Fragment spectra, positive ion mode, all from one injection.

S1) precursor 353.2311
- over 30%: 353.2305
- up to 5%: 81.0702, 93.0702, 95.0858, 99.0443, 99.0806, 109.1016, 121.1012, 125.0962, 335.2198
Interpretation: Fragments: 95.0858 C7H11+, 93.0702 C7H9+, 81.0702 C6H9+. Composition C20H33O5+; not identified further. Retention 3.2 min.

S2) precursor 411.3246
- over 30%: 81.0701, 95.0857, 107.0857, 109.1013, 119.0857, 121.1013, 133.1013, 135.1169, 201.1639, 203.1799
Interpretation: Fragment formulas: 133.1013 C10H13+, 121.1013 C9H13+, 109.1013 C8H13+, 95.0857 C7H11+. Composition C28H43O2+; not identified further. Retention 5.3 min.

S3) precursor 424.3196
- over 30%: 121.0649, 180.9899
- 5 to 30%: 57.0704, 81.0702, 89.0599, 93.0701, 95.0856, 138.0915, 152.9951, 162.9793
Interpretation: Main product ions: 138.0915 C8H12NO+, 121.0649 C8H9O+, 81.0702 C6H9+, 57.0704 C4H9+. Likely formula C28H41NO2 ([M+H]+, ion C28H42NO2+). Likely class: Phenols. Retention 4.9 min.

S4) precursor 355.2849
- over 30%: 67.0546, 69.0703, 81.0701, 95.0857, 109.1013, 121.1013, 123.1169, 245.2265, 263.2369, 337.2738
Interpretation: Peaks explained: 263.2369 C18H31O+, 109.1013 C8H13+, 95.0857 C7H11+, 81.0701 C6H9+. Composition C21H39O4+; not identified further. Retention 4.0 min.

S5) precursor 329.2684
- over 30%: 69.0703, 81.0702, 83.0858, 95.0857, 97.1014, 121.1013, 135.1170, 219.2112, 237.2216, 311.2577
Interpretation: Fragment formulas: 121.1013 C9H13+, 81.0702 C6H9+. Likely formula C19H36O4 ([M+H]+, ion C19H37O4+). Likely class: Glycerolipids. Retention 3.8 min.

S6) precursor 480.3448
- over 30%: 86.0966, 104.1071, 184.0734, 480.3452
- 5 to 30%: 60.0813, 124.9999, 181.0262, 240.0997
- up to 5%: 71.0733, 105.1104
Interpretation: Fragment formulas: 240.0997 C8H19NO5P+, 184.0734 C5H15NO4P+, 181.0262 C5H10O5P+, 124.9999 C2H6O4P+, 104.1071 C5H14NO+, 86.0966 C5H12N+. Composition C24H51NO6P+; not identified further. Likely class: Glycerophospholipids. Retention 4.2 min.

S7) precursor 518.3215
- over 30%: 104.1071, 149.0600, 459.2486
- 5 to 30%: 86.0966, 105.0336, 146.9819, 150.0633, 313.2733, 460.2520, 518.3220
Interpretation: Composition C26H45N3NaO6+; not identified further. Another ion of the same compound would help confirm this. Retention 4.1 min.

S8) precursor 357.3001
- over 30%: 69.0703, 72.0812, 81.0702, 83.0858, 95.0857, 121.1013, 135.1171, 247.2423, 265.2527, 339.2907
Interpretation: [M+H]+ of MG 18:1, C21H40O4; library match, given at the level the spectrum supports. Class: monoacylglycerol. Retention 5.1 min.

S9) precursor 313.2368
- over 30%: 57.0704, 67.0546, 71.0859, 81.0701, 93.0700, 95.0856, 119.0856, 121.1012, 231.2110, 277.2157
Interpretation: Fragment formulas: 277.2157 C18H29O2+, 93.0700 C7H9+, 81.0701 C6H9+. Level 3: related to the [M+H-H2O]+ ion of 8-hydroxy-8-(3-octyloxiran-2-yl)octanoic acid, CCCCCCCCC1OC1C(O)CCCCCCC(=O)O, with +O (+15.9949 Da). Ion formula C18H33O4+. The link is tentative. Retention 3.4 min.

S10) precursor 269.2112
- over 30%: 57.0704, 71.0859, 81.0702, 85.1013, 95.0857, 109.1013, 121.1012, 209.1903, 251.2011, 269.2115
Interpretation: Assigned ions: 95.0857 C7H11+, 81.0702 C6H9+. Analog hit: 8-hydroxy-8-(3-octyloxiran-2-yl)octanoic acid | CCCCCCCCC1OC1C(O)CCCCCCC(=O)O | [M+H-H2O]+ | delta -28.0313 | -C2H4. That gives C16H29O3+. The scaffold is a hypothesis. Retention 4.0 min.

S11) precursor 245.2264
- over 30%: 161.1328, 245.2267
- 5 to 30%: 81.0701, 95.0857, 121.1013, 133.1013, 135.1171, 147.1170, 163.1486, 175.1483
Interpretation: Fragments: 161.1328 C12H17+, 121.1013 C9H13+, 95.0857 C7H11+, 81.0701 C6H9+. Composition C18H29+; not identified further. Retention 4.0 min.

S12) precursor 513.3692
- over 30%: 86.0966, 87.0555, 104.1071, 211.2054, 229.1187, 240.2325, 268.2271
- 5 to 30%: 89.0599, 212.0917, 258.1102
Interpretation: Assigned ions: 268.2271 C16H30NO2+, 104.1071 C5H14NO+, 87.0555 C3H7N2O+, 86.0966 C5H12N+. Likely formula C26H48N4O6 ([M+H]+, ion C26H49N4O6+). Likely class: Carboxylic acids and derivatives. Retention 4.1 min.

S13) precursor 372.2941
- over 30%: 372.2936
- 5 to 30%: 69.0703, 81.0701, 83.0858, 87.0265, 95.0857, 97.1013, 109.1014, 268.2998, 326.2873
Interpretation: Fragments: 268.2998 C18H38N+, 97.1013 C7H13+, 95.0857 C7H11+, 83.0858 C6H11+, 81.0701 C6H9+, 69.0703 C5H9+. Likely formula C21H41NO2S ([M+H]+, ion C21H42NO2S+). Likely class: Carboxylic acids and derivatives. Retention 5.3 min.
Ranked candidates for C21H41NO2S [M+H]+: 20% CCCCCCCCCCCCCCCCCC1NC(C(=O)O)CS1 (in silico) | 80% none of these

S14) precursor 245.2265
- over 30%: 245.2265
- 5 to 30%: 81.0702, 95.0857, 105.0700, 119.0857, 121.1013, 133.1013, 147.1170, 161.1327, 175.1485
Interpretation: Fragments: 161.1327 C12H17+, 147.1170 C11H15+, 133.1013 C10H13+, 95.0857 C7H11+. Composition C18H29+; not identified further. Retention 3.6 min.

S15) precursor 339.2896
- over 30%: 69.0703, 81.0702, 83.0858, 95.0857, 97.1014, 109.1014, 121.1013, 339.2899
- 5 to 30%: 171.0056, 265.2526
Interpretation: Peaks explained: 95.0857 C7H11+, 83.0858 C6H11+, 69.0703 C5H9+. Composition C21H39O3+; not identified further. Likely class: Glycerolipids. Retention 4.3 min.

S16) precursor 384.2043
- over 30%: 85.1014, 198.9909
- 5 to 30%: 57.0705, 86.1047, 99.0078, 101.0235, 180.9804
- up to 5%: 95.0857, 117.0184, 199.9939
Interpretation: Main product ions: 198.9909 C4H7O7S+, 180.9804 C4H5O6S+, 85.1014 C6H13+. Likely formula C16H30O7S ([M+NH4]+, ion C16H34NO7S+). Retention 3.4 min.
Ranked candidates for C16H30O7S [M+NH4]+: 6% 1,4-di(hexan-2-yloxy)-1,4-dioxobutane-2-sulfonic acid, CCCCC(C)OC(=O)CC(C(=O)OC(C)CCCC)S(=O)(=O)O | 5% CC(C)CC(C)OC(=O)CC(C(=O)OC(C)CC(C)C)S(=O)(=O)O | 4% 1,4-bis(2-ethylbutoxy)-1,4-dioxobutane-2-sulfonic acid, CCC(CC)COC(=O)CC(C(=O)OCC(CC)CC)S(=O)(=O)O | 3% 1,4-dihexoxy-1,4-dioxobutane-2-sulfonic acid, CCCCCCOC(=O)CC(C(=O)OCCCCCC)S(=O)(=O)O | 3% CC(OC(=O)CC(C(=O)OC(C)C(C)(C)C)S(=O)(=O)O)C(C)(C)C | 79% none of these

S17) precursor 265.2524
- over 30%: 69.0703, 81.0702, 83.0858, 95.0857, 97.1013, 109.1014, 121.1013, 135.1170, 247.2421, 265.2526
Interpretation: Fragments: 95.0857 C7H11+, 69.0703 C5H9+. Composition C18H33O+; not identified further. Likely class: Fatty Acyls. Retention 4.5 min.

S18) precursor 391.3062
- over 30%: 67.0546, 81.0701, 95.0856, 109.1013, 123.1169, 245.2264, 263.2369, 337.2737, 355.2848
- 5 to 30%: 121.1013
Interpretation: Fragments: 263.2369 C18H31O+, 245.2264 C18H29+, 95.0856 C7H11+, 81.0701 C6H9+. Likely formula C21H42O6 ([M+H]+, ion C21H43O6+). Likely class: Fatty Acyls. Retention 3.4 min.

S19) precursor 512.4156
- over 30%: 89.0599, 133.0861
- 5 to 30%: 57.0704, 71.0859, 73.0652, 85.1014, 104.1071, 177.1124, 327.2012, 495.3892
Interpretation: Peaks explained: 133.0861 C6H13O3+, 89.0599 C4H9O2+, 71.0859 C5H11+, 57.0704 C4H9+. Composition C26H58NO8+; not identified further. Likely class: Organooxygen compounds. Retention 4.6 min.

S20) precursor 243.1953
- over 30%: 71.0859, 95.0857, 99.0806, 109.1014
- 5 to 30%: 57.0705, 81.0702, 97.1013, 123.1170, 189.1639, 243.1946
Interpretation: Assigned ions: 189.1639 C14H21+, 109.1014 C8H13+, 99.0806 C6H11O+, 95.0857 C7H11+, 71.0859 C5H11+, 57.0705 C4H9+. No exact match. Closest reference: FA 18:1;O2 ([M+H-H2O]+ 297.2424), shifted by -54.0470 (-C4H6). That gives C14H27O3+. Treat the relationship as a lead only. Retention 3.8 min.

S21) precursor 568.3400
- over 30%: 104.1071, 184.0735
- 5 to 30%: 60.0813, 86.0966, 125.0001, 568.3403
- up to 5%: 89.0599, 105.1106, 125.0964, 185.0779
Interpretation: [M+H]+ of LPC 22:6, C30H50NO7P (rule-based lipid annotation). Retention 3.9 min.

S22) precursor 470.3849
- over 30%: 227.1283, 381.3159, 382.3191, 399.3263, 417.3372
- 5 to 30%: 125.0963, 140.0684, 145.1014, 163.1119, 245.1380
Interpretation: Main product ions: 417.3372 C27H45O3+, 399.3263 C27H43O2+, 381.3159 C27H41O+, 227.1283 C12H19O4+, 163.1119 C11H15O+, 125.0963 C8H13O+. Likely formula C27H48O5 ([M+NH4]+, ion C27H52NO5+). Retention 3.4 min.

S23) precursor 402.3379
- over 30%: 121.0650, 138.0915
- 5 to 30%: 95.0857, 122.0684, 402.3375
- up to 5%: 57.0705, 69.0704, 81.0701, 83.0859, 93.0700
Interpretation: Peaks explained: 138.0915 C8H12NO+, 121.0650 C8H9O+, 95.0857 C7H11+. Likely formula C26H43NO2 ([M+H]+, ion C26H44NO2+). Likely class: Phenols. Retention 5.2 min.

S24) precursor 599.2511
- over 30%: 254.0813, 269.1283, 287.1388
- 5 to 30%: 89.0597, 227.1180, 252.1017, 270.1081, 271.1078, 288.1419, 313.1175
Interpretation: Fragments: 287.1388 C16H19N2O3+, 269.1283 C16H17N2O2+, 254.0813 C15H12NO3+. Likely formula C33H34N4O7 ([M+H]+, ion C33H35N4O7+). Likely class: Tetrapyrroles and derivatives. Retention 3.2 min.
Ranked candidates for C33H34N4O7 [M+H]+: 45% C=CC1=C(C)C(=Cc2[nH]c(C(=O)c3[nH]c(C=C4NC(=O)C(C)=C4C=C)c(C)c3CCC(=O)O)c(CCC(=O)O)c2C)NC1=O | 55% none of these

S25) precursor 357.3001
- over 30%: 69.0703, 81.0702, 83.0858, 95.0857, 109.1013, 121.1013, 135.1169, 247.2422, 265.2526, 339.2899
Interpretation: Fragments: 135.1169 C10H15+, 121.1013 C9H13+, 95.0857 C7H11+. [M+H]+ of MG 18:1, C21H40O4. Retention 4.3 min.

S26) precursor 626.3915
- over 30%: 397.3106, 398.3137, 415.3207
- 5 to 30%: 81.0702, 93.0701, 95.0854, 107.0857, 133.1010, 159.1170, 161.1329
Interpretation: Assigned ions: 415.3207 C27H43O3+, 397.3106 C27H41O2+, 81.0702 C6H9+. Likely formula C33H52O10 ([M+NH4]+, ion C33H56NO10+). Likely class: Steroids and steroid derivatives. Retention 3.4 min.

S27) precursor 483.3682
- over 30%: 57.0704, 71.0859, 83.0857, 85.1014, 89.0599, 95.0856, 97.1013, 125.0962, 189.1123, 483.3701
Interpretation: Composition C28H51O6+; not identified further. May be an in-source fragment. Retention 5.4 min.

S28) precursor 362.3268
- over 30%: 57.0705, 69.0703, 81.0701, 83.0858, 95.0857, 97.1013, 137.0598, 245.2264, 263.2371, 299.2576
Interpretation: Fragments: 263.2371 C18H31O+, 97.1013 C7H13+, 83.0858 C6H11+. Likely formula C20H40O4 ([M+NH4]+, ion C20H44NO4+). Likely class: Fatty Acyls. Retention 3.6 min.

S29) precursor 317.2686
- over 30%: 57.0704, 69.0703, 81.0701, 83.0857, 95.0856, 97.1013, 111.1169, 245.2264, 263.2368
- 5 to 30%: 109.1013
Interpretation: Fragment formulas: 245.2264 C18H29+, 111.1169 C8H15+, 97.1013 C7H13+, 95.0856 C7H11+, 83.0857 C6H11+, 69.0703 C5H9+. Likely formula C18H36O4 ([M+H]+, ion C18H37O4+). Likely class: Fatty Acyls. Retention 3.6 min.

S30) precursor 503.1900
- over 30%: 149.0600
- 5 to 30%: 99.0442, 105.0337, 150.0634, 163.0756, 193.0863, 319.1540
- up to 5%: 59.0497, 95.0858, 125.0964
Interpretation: Fragment formulas: 163.0756 C10H11O2+, 149.0600 C9H9O2+, 105.0337 C7H5O+. Likely formula C26H30O10 ([M+H]+, ion C26H31O10+). Retention 3.9 min.
Ranked candidates for C26H30O10 [M+H]+: 22% O=C(CCC(=O)OCCOCCOC(=O)c1ccccc1)OCCOCCOC(=O)c1ccccc1 (in silico) | 78% none of these

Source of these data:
Sample origin: Homo sapiens
Instrument: Q Exactive
Study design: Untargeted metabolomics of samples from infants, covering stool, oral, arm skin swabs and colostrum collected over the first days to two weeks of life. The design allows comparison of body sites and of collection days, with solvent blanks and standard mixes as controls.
Time: day 6
Material: feces
Extract: ethanol-water (9:1)
Method: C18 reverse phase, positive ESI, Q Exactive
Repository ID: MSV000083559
